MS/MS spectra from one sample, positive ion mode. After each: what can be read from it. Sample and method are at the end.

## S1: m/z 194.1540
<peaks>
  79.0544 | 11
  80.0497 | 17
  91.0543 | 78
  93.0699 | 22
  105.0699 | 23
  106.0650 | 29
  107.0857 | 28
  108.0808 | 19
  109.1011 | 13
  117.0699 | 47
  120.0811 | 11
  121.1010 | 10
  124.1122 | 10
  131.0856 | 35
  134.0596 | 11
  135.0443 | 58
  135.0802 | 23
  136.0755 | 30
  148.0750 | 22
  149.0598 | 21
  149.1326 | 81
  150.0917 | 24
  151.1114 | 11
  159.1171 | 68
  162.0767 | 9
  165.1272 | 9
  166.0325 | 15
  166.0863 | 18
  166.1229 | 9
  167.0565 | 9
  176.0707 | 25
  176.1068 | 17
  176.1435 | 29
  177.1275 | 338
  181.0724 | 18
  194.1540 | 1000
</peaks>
Composition C12H20NO+; not identified further. Retention 3.1 min.
Fragment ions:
  194.1540: precursor
  177.1275: C12H17O+ (NH3 lost)
  176.1435: C12H18N+ (H2O lost)
  159.1171: C12H15+ (H2O + NH3 lost)
  150.0917: C9H12NO+ (C3H8 lost)
  149.1326: C11H17+ (CH3NO lost)
  136.0755: C8H10NO+ (C4H10 lost)
  135.0802: C9H11O+ (C3H9N lost)
  131.0856: C10H11+ (C2H9NO lost)
  117.0699: C9H9+ (C3H11NO lost)
  108.0808: C7H10N+ (C5H10O lost)
  107.0857: C8H11+ (C4H9NO lost)
  106.0650: C7H8N+ (C5H12O lost)
  105.0699: C8H9+ (C4H11NO lost)
  93.0699: C7H9+
  91.0543: C7H7+
  80.0497: C5H6N+

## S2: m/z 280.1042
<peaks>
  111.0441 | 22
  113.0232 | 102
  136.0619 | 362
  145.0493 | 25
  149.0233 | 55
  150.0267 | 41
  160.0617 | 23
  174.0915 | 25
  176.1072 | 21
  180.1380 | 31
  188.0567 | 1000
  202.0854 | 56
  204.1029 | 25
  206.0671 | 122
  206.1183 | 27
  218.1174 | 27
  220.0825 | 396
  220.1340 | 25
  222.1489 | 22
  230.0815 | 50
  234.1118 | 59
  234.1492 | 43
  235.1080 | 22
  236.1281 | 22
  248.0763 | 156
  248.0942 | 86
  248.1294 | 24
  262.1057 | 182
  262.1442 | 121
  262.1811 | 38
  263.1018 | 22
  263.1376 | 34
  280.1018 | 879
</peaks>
C11H14N5O4+; most likely C11H13N5O4 as [M+H]+. No structure assigned. Class: Carboxylic acids and derivatives. Retention 3.1 min.
Fragment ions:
  280.1018: precursor
  220.0825: C9H10N5O2+ (C2H4O2 lost)
  206.0671: C8H8N5O2+ (C3H6O2 lost)
  188.0567: C8H6N5O+ (C3H8O3 lost)
  149.0233: C8H5O3+
  136.0619: C5H6N5+
  113.0232: C5H5O3+
Chance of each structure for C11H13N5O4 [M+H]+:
  COC(=O)CC(Nc1ncnc2nc[nH]c12)C(=O)OC (in silico) (17%)
  other (83%)

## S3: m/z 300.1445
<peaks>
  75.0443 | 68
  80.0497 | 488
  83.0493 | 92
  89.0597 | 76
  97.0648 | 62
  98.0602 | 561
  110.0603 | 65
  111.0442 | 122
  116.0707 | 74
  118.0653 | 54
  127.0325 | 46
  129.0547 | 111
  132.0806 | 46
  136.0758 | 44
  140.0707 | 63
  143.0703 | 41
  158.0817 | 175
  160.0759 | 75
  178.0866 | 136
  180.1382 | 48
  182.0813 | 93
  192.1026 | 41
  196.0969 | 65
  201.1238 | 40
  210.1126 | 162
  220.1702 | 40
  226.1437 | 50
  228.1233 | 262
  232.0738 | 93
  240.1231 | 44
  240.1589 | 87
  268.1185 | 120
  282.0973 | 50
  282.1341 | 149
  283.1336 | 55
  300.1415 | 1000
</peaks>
No annotation. Retention 2.3 min.

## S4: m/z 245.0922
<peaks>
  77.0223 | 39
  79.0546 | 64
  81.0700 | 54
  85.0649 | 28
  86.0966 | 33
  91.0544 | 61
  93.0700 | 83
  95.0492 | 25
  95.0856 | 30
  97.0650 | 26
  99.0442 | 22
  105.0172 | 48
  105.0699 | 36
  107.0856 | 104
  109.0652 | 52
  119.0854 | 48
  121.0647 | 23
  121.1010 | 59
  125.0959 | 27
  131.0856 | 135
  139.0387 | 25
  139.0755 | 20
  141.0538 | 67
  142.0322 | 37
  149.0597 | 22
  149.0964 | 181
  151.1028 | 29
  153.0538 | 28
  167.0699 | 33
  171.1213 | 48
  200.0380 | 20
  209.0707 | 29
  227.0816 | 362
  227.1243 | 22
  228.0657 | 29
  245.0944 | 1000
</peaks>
Ion formula probably C13H13N2O3+. Retention 2.6 min.
Fragment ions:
  245.0944: precursor
  228.0657: C13H10NO3+ (NH3 lost)
  227.0816: C13H11N2O2+ (H2O lost)
  209.0707: C13H9N2O+ (2 H2O lost)
  167.0699: C9H11O3+ (C4H2N2 lost)
  153.0538: C8H9O3+ (C5H4N2 lost)
  149.0964: C10H13O+ (C3N2O2 lost)
  149.0597: C9H9O2+ (C4H4N2O lost)
  141.0538: C7H9O3+
  139.0387: C7H7O3+
  131.0856: C10H11+
  121.0647: C8H9O+
  119.0854: C9H11+
  109.0652: C7H9O+
  105.0699: C8H9+
  99.0442: C5H7O2+
  97.0650: C6H9O+
  95.0492: C6H7O+
  93.0700: C7H9+
  91.0544: C7H7+
  85.0649: C5H9O+
  81.0700: C6H9+
  79.0546: C6H7+

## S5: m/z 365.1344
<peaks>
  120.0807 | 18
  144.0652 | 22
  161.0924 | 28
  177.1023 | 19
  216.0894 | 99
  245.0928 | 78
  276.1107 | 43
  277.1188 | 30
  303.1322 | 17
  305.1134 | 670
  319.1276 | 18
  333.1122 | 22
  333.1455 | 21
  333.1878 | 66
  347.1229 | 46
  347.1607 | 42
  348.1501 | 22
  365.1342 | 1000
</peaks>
C17H21N2O7+; most likely C17H20N2O7 as [M+H]+. No structure assigned. Retention 3.1 min.
Fragment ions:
  365.1342: precursor
  305.1134: C15H17N2O5+ (C2H4O2 lost)
  277.1188: C14H17N2O4+ (C3H4O3 lost)
  245.0928: C13H13N2O3+
  216.0894: C12H12N2O2+•
  161.0924: C6H13N2O3+

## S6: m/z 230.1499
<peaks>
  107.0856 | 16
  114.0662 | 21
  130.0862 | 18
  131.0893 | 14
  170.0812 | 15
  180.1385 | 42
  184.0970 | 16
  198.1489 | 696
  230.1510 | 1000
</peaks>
No annotation. Retention 2.6 min.

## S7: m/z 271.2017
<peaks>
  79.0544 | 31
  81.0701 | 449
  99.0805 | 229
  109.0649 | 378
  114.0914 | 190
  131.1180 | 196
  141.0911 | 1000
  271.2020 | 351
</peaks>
C14H27N2O3+; most likely C14H26N2O3 as [M+H]+. No structure assigned. Retention 2.9 min.
Fragment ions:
  271.2020: precursor
  141.0911: C8H13O2+
  131.1180: C6H15N2O+
  114.0914: C6H12NO+
  109.0649: C7H9O+
  99.0805: C6H11O+
  81.0701: C6H9+

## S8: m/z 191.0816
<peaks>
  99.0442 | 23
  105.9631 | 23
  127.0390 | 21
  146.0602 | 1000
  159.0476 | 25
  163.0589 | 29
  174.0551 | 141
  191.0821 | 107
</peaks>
Composition C10H11N2O2+; not identified further. Retention 3.0 min.
Fragment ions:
  191.0821: precursor
  174.0551: C10H8NO2+ (NH3 lost)
  146.0602: C9H8NO+ (CH3NO lost)
Chance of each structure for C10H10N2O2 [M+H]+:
  2-(2-hydroxy-3H-indol-3-yl)acetamide, NC(=O)CC1C(O)=Nc2ccccc21 (18%)
  2-hydroxy-3,4-dihydroquinoline-4-carboxamide, NC(=O)C1CC(O)=Nc2ccccc21 (5%)
  other (77%)

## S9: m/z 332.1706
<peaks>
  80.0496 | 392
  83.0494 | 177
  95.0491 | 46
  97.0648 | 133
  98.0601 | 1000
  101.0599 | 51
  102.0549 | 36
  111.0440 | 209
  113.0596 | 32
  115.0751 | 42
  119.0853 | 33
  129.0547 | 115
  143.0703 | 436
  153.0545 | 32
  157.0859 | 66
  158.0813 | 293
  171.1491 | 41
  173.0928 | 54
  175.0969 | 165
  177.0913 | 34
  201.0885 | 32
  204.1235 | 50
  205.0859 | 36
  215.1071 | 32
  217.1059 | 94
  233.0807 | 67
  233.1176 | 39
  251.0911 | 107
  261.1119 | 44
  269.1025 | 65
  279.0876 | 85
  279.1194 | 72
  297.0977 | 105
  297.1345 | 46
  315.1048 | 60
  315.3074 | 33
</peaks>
Composition C15H26NO7+; not identified further. Retention 2.5 min.
Fragment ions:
  297.1345: C15H21O6+ (H2O + NH3 lost)
  269.1025: C13H17O6+ (C2H9NO lost)
  261.1119: C15H17O4+ (H9NO3 lost)
  251.0911: C13H15O5+ (C2H11NO2 lost)
  233.0807: C13H13O4+ (C2H13NO3 lost)
  204.1235: C9H18NO4+
  175.0969: C8H15O4+
  158.0813: C7H12NO3+
  157.0859: C8H13O3+
  143.0703: C7H11O3+
  129.0547: C6H9O3+
  115.0751: C6H11O2+
  111.0440: C6H7O2+
  101.0599: C5H9O2+
  98.0601: C5H8NO+
  97.0648: C6H9O+
  95.0491: C6H7O+
  83.0494: C5H7O+
  80.0496: C5H6N+

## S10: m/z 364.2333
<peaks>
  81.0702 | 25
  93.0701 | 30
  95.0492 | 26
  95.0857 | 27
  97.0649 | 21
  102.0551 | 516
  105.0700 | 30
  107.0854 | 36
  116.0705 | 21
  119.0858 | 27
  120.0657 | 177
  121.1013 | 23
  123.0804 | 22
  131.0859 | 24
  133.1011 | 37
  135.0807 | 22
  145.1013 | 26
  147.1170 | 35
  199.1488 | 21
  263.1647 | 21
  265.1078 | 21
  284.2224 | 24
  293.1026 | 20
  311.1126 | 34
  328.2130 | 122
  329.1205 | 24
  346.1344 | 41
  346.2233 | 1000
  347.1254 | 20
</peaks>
Ion formula probably C17H34NO7+. Retention 2.9 min.
Fragment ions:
  346.2233: C17H32NO6+ (H2O lost)
  328.2130: C17H30NO5+ (2 H2O lost)
  120.0657: C4H10NO3+
  102.0551: C4H8NO2+

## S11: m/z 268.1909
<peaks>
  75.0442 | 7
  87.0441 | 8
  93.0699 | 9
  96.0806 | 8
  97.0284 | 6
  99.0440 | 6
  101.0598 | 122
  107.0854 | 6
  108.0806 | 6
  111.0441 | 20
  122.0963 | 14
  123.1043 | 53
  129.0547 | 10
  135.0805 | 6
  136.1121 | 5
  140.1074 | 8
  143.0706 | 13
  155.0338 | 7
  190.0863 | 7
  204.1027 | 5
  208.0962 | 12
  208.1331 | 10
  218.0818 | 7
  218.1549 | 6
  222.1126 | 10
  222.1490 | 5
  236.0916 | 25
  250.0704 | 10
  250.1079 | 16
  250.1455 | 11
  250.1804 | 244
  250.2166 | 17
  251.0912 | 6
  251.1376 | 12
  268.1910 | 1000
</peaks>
C15H26NO3+; most likely C15H25NO3 as [M+H]+. No structure assigned. Retention 3.2 min.
Fragment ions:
  268.1910: precursor
  250.1804: C15H24NO2+ (H2O lost)
  143.0706: C7H11O3+
  129.0547: C6H9O3+
  122.0963: C8H12N+
  111.0441: C6H7O2+
  101.0598: C5H9O2+

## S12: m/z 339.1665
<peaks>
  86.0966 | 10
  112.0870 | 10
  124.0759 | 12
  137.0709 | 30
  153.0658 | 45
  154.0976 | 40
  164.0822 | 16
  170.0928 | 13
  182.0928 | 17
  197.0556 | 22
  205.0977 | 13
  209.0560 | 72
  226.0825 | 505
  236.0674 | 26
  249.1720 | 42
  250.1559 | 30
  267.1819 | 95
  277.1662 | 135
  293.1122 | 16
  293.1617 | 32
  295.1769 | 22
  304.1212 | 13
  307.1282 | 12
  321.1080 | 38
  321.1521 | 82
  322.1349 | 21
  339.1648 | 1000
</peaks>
Ion formula probably C15H23N4O5+. Retention 2.5 min.
Fragment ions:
  339.1648: precursor
  295.1769: C14H23N4O3+ (CO2 lost)
  293.1617: C14H21N4O3+ (CH2O2 lost)
  277.1662: C14H21N4O2+ (CH2O3 lost)
  267.1819: C13H23N4O2+ (C2O3 lost)
  250.1559: C13H20N3O2+ (C2H3NO3 lost)
  249.1720: C13H21N4O+ (C2H2O4 lost)
  236.0674: C10H10N3O4+
  226.0825: C9H12N3O4+
  209.0560: C9H9N2O4+
  197.0556: C8H9N2O4+
  154.0976: C7H12N3O+
  153.0658: C7H9N2O2+
  137.0709: C7H9N2O+

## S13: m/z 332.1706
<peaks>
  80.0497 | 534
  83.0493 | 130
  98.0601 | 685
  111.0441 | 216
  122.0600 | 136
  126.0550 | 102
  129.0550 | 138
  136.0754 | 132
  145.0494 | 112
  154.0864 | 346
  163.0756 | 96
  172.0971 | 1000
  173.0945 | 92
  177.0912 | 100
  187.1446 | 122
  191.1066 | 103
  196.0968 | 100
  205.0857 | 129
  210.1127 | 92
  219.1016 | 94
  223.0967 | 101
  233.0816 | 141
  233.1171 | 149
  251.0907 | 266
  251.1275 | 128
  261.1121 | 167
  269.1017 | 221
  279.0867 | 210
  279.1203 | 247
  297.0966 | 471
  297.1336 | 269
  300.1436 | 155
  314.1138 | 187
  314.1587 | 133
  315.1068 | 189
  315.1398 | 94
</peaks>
Composition C15H26NO7+; not identified further. Retention 3.1 min.
Fragment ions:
  300.1436: C14H22NO6+ (CH4O lost)
  297.1336: C15H21O6+ (H2O + NH3 lost)
  269.1017: C13H17O6+ (C2H9NO lost)
  261.1121: C15H17O4+ (H9NO3 lost)
  251.1275: C14H19O4+ (CH7NO3 lost)
  251.0907: C13H15O5+ (C2H11NO2 lost)
  233.1171: C14H17O3+ (CH9NO4 lost)
  233.0816: C13H13O4+ (C2H13NO3 lost)
  223.0967: C12H15O4+
  219.1016: C13H15O3+
  210.1127: C11H16NO3+
  205.0857: C12H13O3+
  196.0968: C10H14NO3+
  191.1066: C12H15O2+
  177.0912: C11H13O2+
  172.0971: C8H14NO3+
  163.0756: C10H11O2+
  154.0864: C8H12NO2+
  145.0494: C6H9O4+
  136.0754: C8H10NO+
  129.0550: C6H9O3+
  126.0550: C6H8NO2+
  122.0600: C7H8NO+
  111.0441: C6H7O2+
  98.0601: C5H8NO+
  83.0493: C5H7O+
  80.0497: C5H6N+

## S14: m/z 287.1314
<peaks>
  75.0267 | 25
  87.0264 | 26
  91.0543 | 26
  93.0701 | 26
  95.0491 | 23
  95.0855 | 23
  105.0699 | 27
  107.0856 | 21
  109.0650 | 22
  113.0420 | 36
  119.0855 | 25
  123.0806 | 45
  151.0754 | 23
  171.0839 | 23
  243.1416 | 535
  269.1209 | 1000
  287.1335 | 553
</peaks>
No annotation. Retention 2.8 min.

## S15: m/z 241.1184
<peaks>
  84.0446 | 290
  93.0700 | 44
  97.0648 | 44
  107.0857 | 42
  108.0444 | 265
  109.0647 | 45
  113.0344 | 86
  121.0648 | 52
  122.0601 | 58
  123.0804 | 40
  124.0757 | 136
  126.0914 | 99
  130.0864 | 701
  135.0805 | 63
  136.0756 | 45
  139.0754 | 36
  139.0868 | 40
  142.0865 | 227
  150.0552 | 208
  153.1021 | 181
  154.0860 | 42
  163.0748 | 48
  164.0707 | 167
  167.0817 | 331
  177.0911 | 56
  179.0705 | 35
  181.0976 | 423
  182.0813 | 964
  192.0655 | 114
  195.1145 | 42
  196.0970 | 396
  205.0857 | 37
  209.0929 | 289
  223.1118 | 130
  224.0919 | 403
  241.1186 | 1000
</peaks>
Composition C11H17N2O4+; not identified further. Retention 2.9 min.
Fragment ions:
  241.1186: precursor
  224.0919: C11H14NO4+ (NH3 lost)
  209.0929: C10H13N2O3+ (CH4O lost)
  196.0970: C10H14NO3+ (CH3NO lost)
  192.0655: C10H10NO3+ (CH7NO lost)
  182.0813: C9H12NO3+ (C2H5NO lost)
  181.0976: C9H13N2O2+ (C2H4O2 lost)
  167.0817: C8H11N2O2+ (C3H6O2 lost)
  164.0707: C9H10NO2+ (C2H7NO2 lost)
  163.0748: C10H11O2+ (CH6N2O2 lost)
  154.0860: C8H12NO2+ (C3H5NO2 lost)
  153.1021: C8H13N2O+ (C3H4O3 lost)
  150.0552: C8H8NO2+ (C3H9NO2 lost)
  142.0865: C7H12NO2+ (C4H5NO2 lost)
  139.0868: C7H11N2O+
  136.0756: C8H10NO+
  135.0805: C9H11O+
  130.0864: C6H12NO2+
  126.0914: C7H12NO+
  124.0757: C7H10NO+
  123.0804: C8H11O+
  122.0601: C7H8NO+
  121.0648: C8H9O+
  113.0344: C4H5N2O2+
  109.0647: C7H9O+
  108.0444: C6H6NO+
  107.0857: C8H11+
  97.0648: C6H9O+
  93.0700: C7H9+
  84.0446: C4H6NO+

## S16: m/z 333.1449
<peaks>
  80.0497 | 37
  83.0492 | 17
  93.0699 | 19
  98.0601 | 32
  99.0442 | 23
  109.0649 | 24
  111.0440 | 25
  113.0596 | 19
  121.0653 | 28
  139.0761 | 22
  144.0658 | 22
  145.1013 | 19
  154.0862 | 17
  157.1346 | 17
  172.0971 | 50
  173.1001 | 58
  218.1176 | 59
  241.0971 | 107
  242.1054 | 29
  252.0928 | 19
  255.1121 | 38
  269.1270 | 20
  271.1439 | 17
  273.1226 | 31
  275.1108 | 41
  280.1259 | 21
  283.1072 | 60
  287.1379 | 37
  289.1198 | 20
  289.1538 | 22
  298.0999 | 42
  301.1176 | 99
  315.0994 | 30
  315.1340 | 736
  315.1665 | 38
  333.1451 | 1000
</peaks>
C17H21N2O5+; most likely C17H20N2O5 as [M+H]+. No structure assigned. Retention 3.0 min.
Fragment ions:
  333.1451: precursor
  315.1340: C17H19N2O4+ (H2O lost)
  301.1176: C16H17N2O4+ (CH4O lost)
  283.1072: C16H15N2O3+ (CH6O2 lost)
  273.1226: C15H17N2O3+ (C2H4O2 lost)
  255.1121: C15H15N2O2+ (C2H6O3 lost)
  241.0971: C14H13N2O2+ (C3H8O3 lost)
  218.1176: C13H16NO2+
  172.0971: C8H14NO3+
  98.0601: C5H8NO+
  80.0497: C5H6N+

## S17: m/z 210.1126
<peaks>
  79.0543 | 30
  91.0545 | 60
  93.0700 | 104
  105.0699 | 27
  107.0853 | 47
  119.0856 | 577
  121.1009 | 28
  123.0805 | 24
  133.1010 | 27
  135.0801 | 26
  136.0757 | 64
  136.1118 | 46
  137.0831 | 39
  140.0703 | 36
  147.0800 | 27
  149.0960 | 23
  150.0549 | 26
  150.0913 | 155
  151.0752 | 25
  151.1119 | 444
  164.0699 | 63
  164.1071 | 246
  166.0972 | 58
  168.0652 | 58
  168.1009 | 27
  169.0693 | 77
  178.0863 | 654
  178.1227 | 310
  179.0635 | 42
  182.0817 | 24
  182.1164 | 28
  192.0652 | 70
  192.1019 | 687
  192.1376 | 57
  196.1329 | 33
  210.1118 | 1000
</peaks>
C11H16NO3+; most likely C11H15NO3 as [M+H]+. No structure assigned. Retention 2.7 min.
Fragment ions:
  210.1118: precursor
  192.1019: C11H14NO2+ (H2O lost)
  178.0863: C10H12NO2+ (CH4O lost)
  168.0652: C8H10NO3+ (C3H6 lost)
  164.1071: C10H14NO+ (CH2O2 lost)
  164.0699: C9H10NO2+ (C2H6O lost)
  151.1119: C10H15O+ (CHNO2 lost)
  150.0913: C9H12NO+ (C2H4O2 lost)
  140.0703: C7H10NO2+ (C4H6O lost)
  136.1118: C9H14N+ (C2H2O3 lost)
  136.0757: C8H10NO+ (C3H6O2 lost)
  121.1009: C9H13+ (C2H3NO3 lost)
  119.0856: C9H11+ (C2H5NO3 lost)
  107.0853: C8H11+
  93.0700: C7H9+
  91.0545: C7H7+
  79.0543: C6H7+

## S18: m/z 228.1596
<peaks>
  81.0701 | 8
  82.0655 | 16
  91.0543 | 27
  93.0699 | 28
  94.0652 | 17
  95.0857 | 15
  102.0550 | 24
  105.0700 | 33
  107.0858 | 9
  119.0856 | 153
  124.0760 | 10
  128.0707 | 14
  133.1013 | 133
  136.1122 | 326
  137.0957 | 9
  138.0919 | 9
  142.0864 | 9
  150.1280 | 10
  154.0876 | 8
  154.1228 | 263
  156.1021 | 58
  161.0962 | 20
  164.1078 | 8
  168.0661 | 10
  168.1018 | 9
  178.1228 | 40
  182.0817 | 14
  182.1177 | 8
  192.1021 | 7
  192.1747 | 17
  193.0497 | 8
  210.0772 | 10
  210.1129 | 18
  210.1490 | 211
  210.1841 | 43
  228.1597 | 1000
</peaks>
C12H22NO3+; most likely C12H21NO3 as [M+H]+. No structure assigned. Retention 2.7 min.
Fragment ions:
  228.1597: precursor
  210.1490: C12H20NO2+ (H2O lost)
  178.1228: C11H16NO+ (CH6O2 lost)
  161.0962: C11H13O+ (CH9NO2 lost)
  156.1021: C8H14NO2+ (C4H8O lost)
  154.1228: C9H16NO+ (C3H6O2 lost)
  136.1122: C9H14N+ (C3H8O3 lost)
  133.1013: C10H13+ (C2H9NO3 lost)
  128.0707: C6H10NO2+
  119.0856: C9H11+
  105.0700: C8H9+
  102.0550: C4H8NO2+
  95.0857: C7H11+
  94.0652: C6H8N+
  93.0699: C7H9+
  91.0543: C7H7+
  82.0655: C5H8N+

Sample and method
Source given for the study: Ocean Environmental Samples
MS platform: Q Exactive
Study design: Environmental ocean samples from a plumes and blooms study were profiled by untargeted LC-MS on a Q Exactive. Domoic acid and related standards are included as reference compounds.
Method: Q Exactive LC-MS
Title: 220420 PlumesBlooms EnvMetabOrbi
Repository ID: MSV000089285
